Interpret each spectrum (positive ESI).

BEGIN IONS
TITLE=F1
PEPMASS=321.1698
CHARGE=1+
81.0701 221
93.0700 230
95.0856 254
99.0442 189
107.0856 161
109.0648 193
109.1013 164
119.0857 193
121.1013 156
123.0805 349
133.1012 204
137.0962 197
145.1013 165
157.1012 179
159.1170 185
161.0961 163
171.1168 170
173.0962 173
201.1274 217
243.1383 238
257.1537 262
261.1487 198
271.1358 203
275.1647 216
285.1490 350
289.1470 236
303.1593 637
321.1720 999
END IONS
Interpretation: No annotation. Elutes at 364 s.

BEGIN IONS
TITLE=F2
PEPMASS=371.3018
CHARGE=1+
81.0701 57 C6H9+
83.0493 21 C5H7O+
88.0759 26 C4H10NO+
93.0700 11
95.0856 63 C7H11+
107.0855 15 C8H11+
109.1010 12
112.1121 14 C7H14N+
121.1013 12
137.1326 17 C10H17+
140.1067 26 C8H14NO+
154.1591 306 C10H20N+
155.1431 49 C10H19O+
177.1392 17 C11H17N2+
179.1544 104 C11H19N2+
196.1809 54 C11H22N3+
224.2008 254 C14H26NO+
241.2277 36 C14H29N2O+
266.2228 311 C15H28N3O+
284.2221 176 C16H30NO3+ (loss of C3H9N3)
311.2807 248 C17H35N4O+ (loss of C2H4O2)
326.2439 63 C17H32N3O3+ (loss of C2H7N)
335.1860 18
336.1536 15
336.1815 11
354.1630 11
354.2753 88 C19H36N3O3+ (loss of NH3)
371.3019 999 C19H39N4O3+ (precursor)
END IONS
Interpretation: Composition C19H39N4O3+; not identified further. Elutes at 400 s.

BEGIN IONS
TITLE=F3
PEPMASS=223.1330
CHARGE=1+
81.0701 226 C6H9+
93.0700 312 C7H9+
95.0493 156
95.0856 315 C7H11+
105.0700 212 C8H9+
107.0856 424 C8H11+
109.0649 683 C7H9O+
119.0856 333 C9H11+
121.0648 156 C8H9O+
121.1012 491 C9H13+
123.0805 315 C8H11O+
125.0597 154 C7H9O2+ (loss of C6H10O)
135.0804 202 C9H11O+ (loss of C4H8O2)
135.1168 378 C10H15+ (loss of C3H4O3)
137.0961 172
139.0755 157 C8H11O2+ (loss of C5H8O)
139.1118 160
145.1012 315 C11H13+ (loss of C2H6O3)
159.1170 509 C12H15+ (loss of CH2O2 + H2O)
163.1119 999 C11H15O+ (loss of C2H4O2)
165.0911 590 C10H13O2+ (loss of C3H6O)
167.0707 240 C9H11O3+ (loss of C4H8)
177.1275 627 C12H17O+ (loss of CH2O2)
181.1224 592 C11H17O2+ (loss of C2H2O)
187.1115 212 C13H15O+ (loss of 2 H2O)
205.0863 167
205.1225 688 C13H17O2+ (loss of H2O)
223.1324 757 C13H19O3+ (precursor)
END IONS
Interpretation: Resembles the [M+H]+ spectrum of Terrecyclic Acid (C=C1C(=O)CC2C3CCC(C(=O)O)C12CC3(C)C, m/z 249.1485); the precursor differs by -C2H2. (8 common, 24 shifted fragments) Ion C13H19O3+, neutral C13H18O3. The scaffold is a hypothesis. Elutes at 433 s.

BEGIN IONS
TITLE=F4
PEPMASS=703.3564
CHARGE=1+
86.0966 576 C5H12N+
114.0551 155 C5H8NO2+
115.0502 166 C4H7N2O2+
120.0809 999 C8H10N+
130.0652 216 C9H8N+
159.0804 436 C11H11O+
159.0921 852 C10H11N2+
172.0718 310 C6H10N3O3+
188.0708 210 C11H10NO2+
188.1433 164 C13H18N+
223.0868 385 C14H11N2O+
227.1546 124 C15H19N2+
228.1128 143 C13H14N3O+
256.1079 350 C14H14N3O2+
261.1389 129 C18H17N2+
284.1032 435 C15H14N3O3+
285.1195 154 C11H17N4O5+
289.1914 245 C17H25N2O2+
290.1502 251 C15H20N3O3+
359.1715 124 C18H23N4O4+
370.1503 145 C18H20N5O4+
415.1722 141 C19H23N6O5+
483.2353 179 C24H31N6O5+
590.2728 134 C30H36N7O6+
658.3358 229 C35H44N7O6+ (loss of CH3NO)
675.3614 164 C35H47N8O6+ (loss of CO)
686.3318 288 C36H44N7O7+ (loss of NH3)
703.3569 387 C36H47N8O7+ (precursor)
END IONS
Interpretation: Likely formula C36H46N8O7 ([M+H]+, ion C36H47N8O7+). Likely class: Carboxylic acids and derivatives. Elutes at 436 s.

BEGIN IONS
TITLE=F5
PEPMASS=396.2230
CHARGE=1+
81.0337 145 C5H5O+
85.0285 999 C4H5O2+
87.0078 389 C3H3O3+
97.0285 404 C5H5O2+
99.0441 181 C5H7O2+
105.0183 914 C3H5O4+
108.0445 31
109.0285 384 C6H5O2+
127.0390 976 C6H7O3+
129.0182 35
145.0496 303 C6H9O4+
147.0288 28
159.0289 173 C6H7O5+
189.0395 37
213.0394 43 C9H9O6+
231.0501 279
249.0606 34
END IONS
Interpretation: Likely formula C17H30O9 ([M+NH4]+, ion C17H34NO9+). Likely class: Fatty Acyls. Elutes at 438 s.
Structure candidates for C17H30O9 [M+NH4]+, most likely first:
- CCCCCCCCOC1OC(COC(=O)CC(=O)O)C(O)C(O)C1O (in silico): 0.17
- not listed: 0.83

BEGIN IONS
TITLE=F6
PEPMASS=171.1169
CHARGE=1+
83.0857 50 C6H11+ (loss of C7H4)
88.9527 51
89.0712 34
93.0700 31
97.0649 35
97.1013 28
100.1122 455
107.0857 27
111.0444 41
111.0806 32
113.1075 59
125.0963 21
128.0621 90
129.0699 198 C10H9+ (loss of C3H6)
142.0779 109 C11H10+•
142.1466 161
143.0857 999 C11H11+ (loss of C2H4)
156.0936 107 C12H12+•
171.1170 314 C13H15+ (precursor)
END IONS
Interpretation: Composition C13H15+; not identified further. Elutes at 453 s.

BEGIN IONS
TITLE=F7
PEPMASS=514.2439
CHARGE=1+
89.0597 94
129.0700 96 C10H9+
131.0704 327 C6H11O3+
143.0855 134 C11H11+
145.0654 118 C10H9O+
157.0650 228 C11H9O+
157.1013 124 C12H13+
169.1012 116 C13H13+
171.0806 547 C12H11O+
179.0858 132 C14H11+
183.0805 179 C13H11O+
185.0963 188 C13H13O+
195.0806 151 C14H11O+
197.0962 371 C14H13O+
211.0756 399 C14H11O2+
213.0912 332 C14H13O2+
223.0757 999 C15H11O2+
225.0912 411 C15H13O2+
231.1016 155 C14H15O3+
243.1011 153 C15H15O3+
379.1697 295 C27H23O2+
389.1541 189
397.1813 204 C27H25O3+
407.1646 727
415.1897 96 C27H27O4+ (loss of CH9NO4)
425.1752 740 C28H25O4+ (loss of H11NO4)
443.1853 452 C28H27O5+ (loss of H9NO3)
461.1951 143 C28H29O6+ (loss of 2 H2O + NH3)
END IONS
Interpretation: Likely formula C28H32O8 ([M+NH4]+, ion C28H36NO8+). Elutes at 487 s.

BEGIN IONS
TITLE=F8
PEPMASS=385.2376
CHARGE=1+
81.0701 389 C6H9+
93.0700 290 C7H9+
95.0858 391 C7H11+
99.0441 310 C5H7O2+
105.0701 313 C8H9+
107.0857 302 C8H11+
109.0650 272 C7H9O+
109.1013 968 C8H13+
119.0856 286 C9H11+
121.0649 678 C8H9O+
121.1015 284 C9H13+
125.0963 289 C8H13O+
127.1119 831 C8H15O+
133.1013 396 C10H13+
135.0806 411 C9H11O+
147.0805 660 C10H11O+
149.0964 269 C10H13O+
159.0805 282 C11H11O+
159.1168 271 C12H15+
171.0803 585 C12H11O+
173.0962 473 C12H13O+
175.1119 412 C12H15O+
177.0912 346 C11H13O2+
211.1123 359 C15H15O+
225.1278 551 C16H17O+
349.2180 353
367.2278 999 C24H31O3+ (loss of H2O)
385.2389 879 C24H33O4+ (precursor)
END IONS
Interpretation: Composition C24H33O4+; not identified further. Likely class: Steroids and steroid derivatives. Elutes at 496 s.

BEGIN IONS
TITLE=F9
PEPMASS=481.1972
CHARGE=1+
81.0700 25
89.0600 29
99.0442 146 C5H7O2+
100.0476 39
107.0730 21
108.0809 34
122.0965 38
133.0861 26
150.0915 999 C9H12NO+
270.0765 59 C15H12NO4+
272.0923 55 C15H14NO4+
284.0919 98 C16H14NO4+
298.1064 22
300.1235 24
312.0872 27
314.1026 31
326.1027 75 C18H16NO5+
332.1128 34
344.1132 104 C18H18NO6+
407.1977 47 C24H27N2O4+ (loss of C2H2O3)
421.1767 54 C24H25N2O5+ (loss of C2H4O2)
431.1610 66 C25H23N2O5+ (loss of CH6O2)
435.1919 168 C25H27N2O5+ (loss of CH2O2)
449.1692 31
463.1851 77
END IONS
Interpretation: Likely formula C26H28N2O7 ([M+H]+, ion C26H29N2O7+). Elutes at 501 s.

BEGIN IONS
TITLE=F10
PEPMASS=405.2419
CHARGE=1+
99.1169 76 C7H15+
102.0373 68 C4H8NS+
107.0856 21
114.0374 61 C5H8NS+
127.1117 32
128.1435 52 C8H18N+
131.0637 75 C5H11N2S+
132.0479 125 C5H10NOS+
142.0866 31
149.0745 431 C5H13N2OS+
159.0587 32
184.0968 29
198.1490 999 C11H20NO2+
243.1169 28
257.1695 23
261.1271 193 C11H21N2O3S+
275.1790 566 C13H27N2O2S+
387.2313 429 C19H35N2O4S+ (loss of H2O)
END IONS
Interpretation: Likely formula C19H36N2O5S ([M+H]+, ion C19H37N2O5S+). Likely class: Fatty Acyls. Elutes at 518 s.
Structure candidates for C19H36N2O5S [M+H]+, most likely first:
- CCCC(CCC)C(=O)SCCNC(=O)CCNC(=O)C(O)C(C)(C)CO (in silico): 0.05
- CCCCCCCC(=O)N(CCC(=O)NCCS)C(=O)C(O)C(C)(C)CO: 0.04
- CCCCCCCC(=O)SCCNC(=O)CCNC(=O)C(O)C(C)(C)CO (in silico): 0.03
- not listed: 0.88

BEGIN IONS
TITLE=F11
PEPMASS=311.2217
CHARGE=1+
81.0700 53 C6H9+
93.0699 34 C7H9+
95.0855 37 C7H11+
99.0805 39 C6H11O+
107.0855 37 C8H11+
109.0648 38 C7H9O+
121.1012 27 C9H13+
123.0804 46 C8H11O+
135.0803 27 C9H11O+
135.1167 27 C10H15+
145.1012 34 C11H13+
149.1326 30 C11H17+
153.1274 44 C10H17O+
159.1169 70 C12H15+
167.1431 36 C11H19O+
173.1325 70
177.1274 46 C12H17O+
179.1430 424 C12H19O+
181.1223 26 C11H17O2+
191.1430 48 C13H19O+
195.1379 32 C12H19O2+
229.1952 84
237.1483 27 C14H21O3+ (loss of C4H10O)
247.2057 624 C17H27O+ (loss of CH2O2 + H2O)
257.1899 35 C18H25O+ (loss of 3 H2O)
265.2161 38 C17H29O2+ (loss of CH2O2)
275.2007 357 C18H27O2+ (loss of 2 H2O)
293.2111 999 C18H29O3+ (loss of H2O)
END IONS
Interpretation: Level 3: related to FA 18:2;O, with +O -H2 (+13.9793 Da). 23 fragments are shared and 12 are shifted. Likely C18H30O4, observed as [M+H]+. The link is tentative. Elutes at 528 s.

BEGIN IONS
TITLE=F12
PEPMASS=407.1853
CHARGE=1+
91.0542 93 C7H7+
105.0700 132 C8H9+
129.0698 90 C10H9+
131.0856 107 C10H11+
141.0699 68 C11H9+
143.0856 323 C11H11+
145.1012 175 C11H13+
157.0648 68 C11H9O+
157.1013 172 C12H13+
159.0806 147 C11H11O+
171.0805 999 C12H11O+
183.0805 167 C13H11O+
185.0962 177 C13H13O+
197.0962 62 C14H13O+
211.0755 300 C14H11O2+
213.0912 188 C14H13O2+
231.1016 192 C14H15O3+
265.1225 69 C18H17O2+
281.1320 64 C22H17+
283.1475 153 C22H19+
293.1156 79
307.1475 93 C24H19+
325.1585 237 C24H21O+ (loss of CH6O4)
343.1691 474 C24H23O2+ (loss of CH2O2 + H2O)
353.1533 181 C25H21O2+ (loss of 3 H2O)
361.1797 77 C24H25O3+ (loss of CH2O2)
371.1641 240 C25H23O3+ (loss of 2 H2O)
389.1772 92
END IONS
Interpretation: Composition C25H27O5+; not identified further. Elutes at 546 s.

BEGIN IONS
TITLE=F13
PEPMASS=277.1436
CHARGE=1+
81.0701 104
93.0699 152 C7H9+
95.0856 96 C7H11+
107.0855 121 C8H11+
121.1011 90 C9H13+
133.1011 84 C10H13+
139.0753 96
149.0961 89 C10H13O+
151.0755 100 C9H11O2+
161.0961 97 C11H13O+
165.0911 270 C10H13O2+
171.1169 89 C13H15+
171.1381 91
175.1119 90 C12H15O+
185.1325 104 C14H17+ (loss of C2H4O4)
189.0910 248 C12H13O2+ (loss of C4H8O2)
189.1273 143 C13H17O+ (loss of C3H4O3)
199.1118 85 C14H15O+ (loss of C2H6O3)
203.1066 204 C13H15O2+ (loss of C3H6O2)
213.1276 152 C15H17O+ (loss of CH2O2 + H2O)
215.1068 235
217.1225 385 C14H17O2+ (loss of C2H4O2)
231.1381 999 C15H19O2+ (loss of CH2O2)
235.1695 205
241.1224 368 C16H17O2+ (loss of 2 H2O)
259.1330 750 C16H19O3+ (loss of H2O)
259.1688 89
277.1434 369 C16H21O4+ (precursor)
END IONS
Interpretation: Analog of Terrecyclic Acid (C=C1C(=O)CC2C3CCC(C(=O)O)C12CC3(C)C); mass difference +27.9949, +CO. (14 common, 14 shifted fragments) That gives C16H20O4 ([M+H]+). The scaffold is a hypothesis. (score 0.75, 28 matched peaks). Elutes at 552 s.

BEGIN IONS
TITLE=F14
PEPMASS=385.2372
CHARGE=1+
93.0699 130 C7H9+
95.0856 194 C7H11+
99.0441 188 C5H7O2+
107.0856 133 C8H11+
109.1012 129 C8H13+
119.0856 134 C9H11+
121.0648 502 C8H9O+
133.1012 219 C10H13+
135.0804 276 C9H11O+
147.0804 631 C10H11O+
147.1168 141 C11H15+
161.0962 168 C11H13O+
171.0805 598 C12H11O+
173.0962 377 C12H13O+
175.1118 353 C12H15O+
177.0911 311 C11H13O2+
187.1118 131 C13H15O+
193.1222 173 C12H17O2+
197.0961 141 C14H13O+
211.1118 278 C15H15O+
213.1275 199 C15H17O+
225.1275 506 C16H17O+
243.1380 172 C16H19O2+
277.1801 206 C17H25O3+
331.2057 214 C24H27O+ (loss of 3 H2O)
349.2164 366 C24H29O2+ (loss of 2 H2O)
367.2270 999 C24H31O3+ (loss of H2O)
385.2384 866 C24H33O4+ (precursor)
END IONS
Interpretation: Composition C24H33O4+; not identified further. Likely class: Steroids and steroid derivatives. Elutes at 561 s.

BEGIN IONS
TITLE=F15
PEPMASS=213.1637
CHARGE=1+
79.0545 27 C6H7+
81.0701 54 C6H9+
88.0758 32
91.0544 39 C7H7+
93.0700 56 C7H9+
94.0652 25
95.0856 78 C7H11+
97.1014 24 C7H13+
107.0856 51 C8H11+
109.1012 36 C8H13+
117.0700 57 C9H9+ (loss of C7H12)
119.0856 43 C9H11+ (loss of C7H10)
121.1013 71 C9H13+ (loss of C7H8)
125.0597 28
129.0698 68 C10H9+ (loss of C6H12)
131.0856 157 C10H11+ (loss of C6H10)
133.1012 41 C10H13+ (loss of C6H8)
135.1168 46 C10H15+ (loss of C6H6)
139.0755 27
143.0856 69 C11H11+ (loss of C5H10)
145.1013 109 C11H13+ (loss of C5H8)
149.0963 25
157.1013 135 C12H13+ (loss of C4H8)
159.1173 41 C12H15+ (loss of C4H6)
171.1170 297 C13H15+ (loss of C3H6)
185.1325 83 C14H17+ (loss of C2H4)
195.1377 25
213.1637 999 C16H21+ (precursor)
END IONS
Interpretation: Composition C16H21+; not identified further. Elutes at 566 s.

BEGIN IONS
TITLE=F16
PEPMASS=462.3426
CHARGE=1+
86.0966 40 C5H12N+
104.1070 999 C5H14NO+
132.1020 231 C6H14NO2+
178.1075 72 C7H16NO4+
241.1434 26
245.1384 22
462.3428 844 C24H48NO7+ (precursor)
END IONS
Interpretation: Composition C24H48NO7+; not identified further. Elutes at 578 s.

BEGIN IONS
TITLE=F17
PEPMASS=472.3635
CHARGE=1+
81.0702 28 C6H9+
83.0858 20 C6H11+
89.0420 107
90.0457 23
93.0700 16 C7H9+
95.0857 31 C7H11+
100.1122 55 C6H14N+
105.0698 14 C8H9+
107.0528 25
107.0856 21 C8H11+
109.1014 21 C8H13+
119.0858 13 C9H11+
121.1013 23 C9H13+
124.9999 33
133.1013 15 C10H13+
144.1020 42 C7H14NO2+
145.1015 15 C11H13+
162.1125 27 C7H16NO3+
171.0803 19 C12H11O+
172.0840 18
187.0193 17
236.1495 139 C10H22NO5+
281.2116 29 C17H29O3+
285.2431 19 C17H33O3+
286.2461 66
392.2286 12
454.3568 14
472.3636 999 C26H50NO6+ (precursor)
END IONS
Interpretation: Fragments are those of a lyso-DGTS or lyso-DGTA betaine lipid. Mass fits LDGTS 16:1, C26H49NO6, as [M+H]+. Double-bond position and branching are not determined. Elutes at 590 s.

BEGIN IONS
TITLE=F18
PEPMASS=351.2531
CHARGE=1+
79.0545 279 C6H7+
81.0701 511 C6H9+
91.0543 393 C7H7+
93.0700 488 C7H9+
95.0856 598 C7H11+
98.9842 392
105.0700 503 C8H9+
107.0856 429 C8H11+
109.1013 406 C8H13+
119.0856 645 C9H11+
121.1012 637 C9H13+
131.0857 255 C10H11+
133.1013 585 C10H13+
135.1168 465 C10H15+
145.1015 342 C11H13+
147.1170 530 C11H15+
149.1325 329 C11H17+
159.1170 445 C12H15+
161.1326 898 C12H17+
163.1483 270 C12H19+
171.1169 388 C13H15+
173.1327 324 C13H17+
175.1482 661 C13H19+
184.9420 317
185.1324 291 C14H17+
241.1954 753 C18H25+
259.2059 999 C18H27O+ (loss of C3H8O3)
351.2529 771 C21H35O4+ (precursor)
END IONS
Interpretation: Composition C21H35O4+; not identified further. Elutes at 593 s.

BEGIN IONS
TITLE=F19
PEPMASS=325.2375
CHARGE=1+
81.0701 100 C6H9+
93.0700 44 C7H9+
95.0856 57 C7H11+
107.0856 56 C8H11+
109.0649 45 C7H9O+
109.1012 49 C8H13+
119.0855 38
121.1012 49 C9H13+
123.0806 53 C8H11O+
133.1013 38
135.0804 39
135.1168 39
145.1012 56 C11H13+
149.1326 36
159.1170 132 C12H15+
173.1326 155 C13H17+
177.1275 40
179.1431 319 C12H19O+
187.1483 42
191.1431 77 C13H19O+
215.1800 37
222.1574 42
229.1954 221 C17H25+ (loss of C2H8O4)
247.2058 999 C17H27O+ (loss of C2H6O3)
257.1900 51 C18H25O+ (loss of CH8O3)
275.2008 923 C18H27O2+ (loss of CH6O2)
293.2109 56 C18H29O3+ (loss of CH4O)
307.2271 628 C19H31O3+ (loss of H2O)
END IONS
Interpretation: Likely formula C19H32O4 ([M+H]+, ion C19H33O4+). Elutes at 597 s.

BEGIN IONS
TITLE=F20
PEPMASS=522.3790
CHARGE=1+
79.0545 28 C6H7+
81.0700 28 C6H9+
86.0966 58
87.0998 18
89.0420 96
91.0544 26 C7H7+
93.0699 33 C7H9+
95.0491 13
95.0858 31 C7H11+
100.1122 44 C6H14N+
105.0700 27 C8H9+
106.0498 20 C3H8NO3+
107.0856 28 C8H11+
109.0649 13
109.1014 20 C8H13+
119.0856 29 C9H11+
121.1012 17 C9H13+
124.9999 95
131.0854 15
133.1012 22 C10H13+
144.1021 39 C7H14NO2+
145.1008 15
184.0734 391
185.0770 154
186.0780 104
187.0190 58
236.1497 91 C10H22NO5+
522.3791 999 C30H52NO6+ (precursor)
END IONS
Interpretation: Lipid: LDGTS 20:4 (C30H51NO6, [M+H]+). Double-bond position and branching are not determined. Elutes at 601 s.

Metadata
Source given for the study: environmental samples
Acquired on: Q Exactive
Study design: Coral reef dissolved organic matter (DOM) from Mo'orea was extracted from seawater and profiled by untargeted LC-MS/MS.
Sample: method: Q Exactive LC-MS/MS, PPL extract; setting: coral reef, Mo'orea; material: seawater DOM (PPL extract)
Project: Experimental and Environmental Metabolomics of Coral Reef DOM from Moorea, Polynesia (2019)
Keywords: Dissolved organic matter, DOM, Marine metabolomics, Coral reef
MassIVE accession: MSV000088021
